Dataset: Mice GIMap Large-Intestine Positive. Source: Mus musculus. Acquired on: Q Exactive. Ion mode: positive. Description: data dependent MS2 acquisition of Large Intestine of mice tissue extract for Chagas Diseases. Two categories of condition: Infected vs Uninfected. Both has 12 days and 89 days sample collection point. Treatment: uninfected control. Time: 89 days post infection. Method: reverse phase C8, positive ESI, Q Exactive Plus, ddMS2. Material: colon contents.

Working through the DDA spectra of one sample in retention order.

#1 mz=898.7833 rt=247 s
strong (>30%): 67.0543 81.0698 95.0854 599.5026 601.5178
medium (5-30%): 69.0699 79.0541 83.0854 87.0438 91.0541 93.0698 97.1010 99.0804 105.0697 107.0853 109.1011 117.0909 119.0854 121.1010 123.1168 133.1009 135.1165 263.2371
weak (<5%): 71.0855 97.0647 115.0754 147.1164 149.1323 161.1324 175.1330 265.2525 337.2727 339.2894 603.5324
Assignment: Lipid: TG 54:5 (C57H100O6, [M+NH4]+).
Fragment ions: 67.0543 C5H7+ | 69.0699 C5H9+ | 79.0541 C6H7+ | 81.0698 C6H9+ | 83.0854 C6H11+ | 87.0438 C4H7O2+ | 91.0541 C7H7+ | 93.0698 C7H9+ | 95.0854 C7H11+ | 97.0647 C6H9O+ | 97.1010 C7H13+ | 99.0804 C6H11O+ | 105.0697 C8H9+ | 107.0853 C8H11+ | 109.1011 C8H13+ | 115.0754 C6H11O2+ | 117.0909 C6H13O2+ | 119.0854 C9H11+ | 121.1010 C9H13+ | 123.1168 C9H15+ | 133.1009 C10H13+ | 135.1165 C10H15+ | 149.1323 C11H17+ | 175.1330 C9H19O3+ | 263.2371 C18H31O+ | 599.5026 C39H67O4+ | 601.5178 C39H69O4+ | 603.5324 C39H71O4+

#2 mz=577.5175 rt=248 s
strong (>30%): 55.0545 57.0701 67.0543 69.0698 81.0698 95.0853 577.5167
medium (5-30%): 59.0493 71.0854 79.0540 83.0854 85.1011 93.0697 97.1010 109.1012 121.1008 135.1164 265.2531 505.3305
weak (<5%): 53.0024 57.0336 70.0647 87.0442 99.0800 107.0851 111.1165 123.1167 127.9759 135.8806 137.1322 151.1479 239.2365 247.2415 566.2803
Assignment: Best ion formula, uncertain: C37H69O4+.
Fragment ions: 53.0024 C3HO+ | 55.0545 C4H7+ | 57.0336 C3H5O+ | 57.0701 C4H9+ | 59.0493 C3H7O+ | 67.0543 C5H7+ | 69.0698 C5H9+ | 71.0854 C5H11+ | 79.0540 C6H7+ | 81.0698 C6H9+ | 83.0854 C6H11+ | 85.1011 C6H13+ | 87.0442 C4H7O2+ | 93.0697 C7H9+ | 95.0853 C7H11+ | 97.1010 C7H13+ | 99.0800 C6H11O+ | 107.0851 C8H11+ | 109.1012 C8H13+ | 111.1165 C8H15+ | 121.1008 C9H13+ | 123.1167 C9H15+ | 135.1164 C10H15+ | 137.1322 C10H17+ | 151.1479 C11H19+ | 239.2365 C16H31O+ | 247.2415 C18H31+ | 265.2531 C18H33O+ | 577.5167 C37H69O4+ precursor

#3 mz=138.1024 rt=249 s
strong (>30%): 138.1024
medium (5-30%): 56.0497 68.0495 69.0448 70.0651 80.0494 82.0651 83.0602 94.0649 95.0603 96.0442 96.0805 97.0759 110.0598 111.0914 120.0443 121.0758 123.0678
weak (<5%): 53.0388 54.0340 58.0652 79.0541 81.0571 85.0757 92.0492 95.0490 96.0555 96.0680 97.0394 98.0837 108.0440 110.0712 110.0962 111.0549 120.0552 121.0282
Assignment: Ion formula C7H12N3+; adduct and structure open.
Fragment ions: 53.0388 C4H5+ (loss of C3H7N3) | 54.0340 C3H4N+ (loss of C4H8N2) | 56.0497 C3H6N+ (loss of C4H6N2) | 58.0652 C3H8N+ (loss of C4H4N2) | 68.0495 C4H6N+ (loss of C3H6N2) | 69.0448 C3H5N2+ (loss of C4H7N) | 70.0651 C4H8N+ (loss of C3H4N2) | 79.0541 C6H7+ (loss of CH5N3) | 80.0494 C5H6N+ (loss of C2H6N2) | 82.0651 C5H8N+ (loss of C2H4N2) | 83.0602 C4H7N2+ (loss of C3H5N) | 85.0757 C4H9N2+ (loss of C3H3N) | 92.0492 C6H6N+ (loss of CH6N2) | 94.0649 C6H8N+ (loss of CH4N2) | 95.0603 C5H7N2+ (loss of C2H5N) | 96.0555 C4H6N3+ (loss of C3H6) | 96.0805 C6H10N+ (loss of CH2N2) | 97.0759 C5H9N2+ (loss of C2H3N) | 110.0712 C5H8N3+ (loss of C2H4) | 111.0914 C6H11N2+ (loss of HCN) | 121.0758 C7H9N2+ (loss of NH3) | 138.1024 C7H12N3+ precursor

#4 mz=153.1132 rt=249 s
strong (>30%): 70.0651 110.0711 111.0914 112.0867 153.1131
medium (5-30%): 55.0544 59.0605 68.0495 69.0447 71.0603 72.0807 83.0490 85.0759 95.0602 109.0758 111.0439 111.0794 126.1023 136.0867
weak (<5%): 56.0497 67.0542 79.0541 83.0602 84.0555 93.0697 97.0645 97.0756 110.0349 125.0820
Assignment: Ion formula C7H13N4+; adduct and structure open.
Fragment ions: 55.0544 C4H7+ (loss of C3H6N4) | 59.0605 C2H7N2+ (loss of C5H6N2) | 68.0495 C4H6N+ (loss of C3H7N3) | 69.0447 C3H5N2+ (loss of C4H8N2) | 70.0651 C4H8N+ (loss of C3H5N3) | 71.0603 C3H7N2+ (loss of C4H6N2) | 72.0807 C4H10N+ (loss of C3H3N3) | 83.0602 C4H7N2+ (loss of C3H6N2) | 85.0759 C4H9N2+ (loss of C3H4N2) | 95.0602 C5H7N2+ (loss of C2H6N2) | 109.0758 C6H9N2+ (loss of CH4N2) | 110.0711 C5H8N3+ (loss of C2H5N) | 111.0914 C6H11N2+ (loss of CH2N2) | 112.0867 C5H10N3+ (loss of C2H3N) | 126.1023 C6H12N3+ (loss of HCN) | 136.0867 C7H10N3+ (loss of NH3) | 153.1131 C7H13N4+ precursor

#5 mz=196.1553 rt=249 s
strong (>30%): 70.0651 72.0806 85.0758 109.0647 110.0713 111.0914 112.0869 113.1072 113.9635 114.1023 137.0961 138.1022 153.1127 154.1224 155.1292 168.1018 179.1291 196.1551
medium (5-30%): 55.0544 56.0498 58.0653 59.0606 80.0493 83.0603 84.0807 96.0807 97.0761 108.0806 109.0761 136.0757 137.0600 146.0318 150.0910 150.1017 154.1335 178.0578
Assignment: Best ion formula, uncertain: C9H18N5+.
Fragment ions: 55.0544 C4H7+ (loss of C5H11N5) | 56.0498 C3H6N+ (loss of C6H12N4) | 58.0653 C3H8N+ (loss of C6H10N4) | 59.0606 C2H7N2+ (loss of C7H11N3) | 70.0651 C4H8N+ (loss of C5H10N4) | 72.0806 C4H10N+ (loss of C5H8N4) | 80.0493 C5H6N+ (loss of C4H12N4) | 83.0603 C4H7N2+ (loss of C5H11N3) | 84.0807 C5H10N+ (loss of C4H8N4) | 85.0758 C4H9N2+ (loss of C5H9N3) | 96.0807 C6H10N+ (loss of C3H8N4) | 97.0761 C5H9N2+ (loss of C4H9N3) | 108.0806 C7H10N+ (loss of C2H8N4) | 109.0761 C6H9N2+ (loss of C3H9N3) | 110.0713 C5H8N3+ (loss of C4H10N2) | 111.0914 C6H11N2+ (loss of C3H7N3) | 112.0869 C5H10N3+ (loss of C4H8N2) | 113.1072 C6H13N2+ (loss of C3H5N3) | 114.1023 C5H12N3+ (loss of C4H6N2) | 138.1022 C7H12N3+ (loss of C2H6N2) | 150.1017 C8H12N3+ (loss of CH6N2) | 153.1127 C7H13N4+ (loss of C2H5N) | 154.1335 C8H16N3+ (loss of CH2N2) | 155.1292 C7H15N4+ (loss of C2H3N) | 179.1291 C9H15N4+ (loss of NH3) | 196.1551 C9H18N5+ precursor
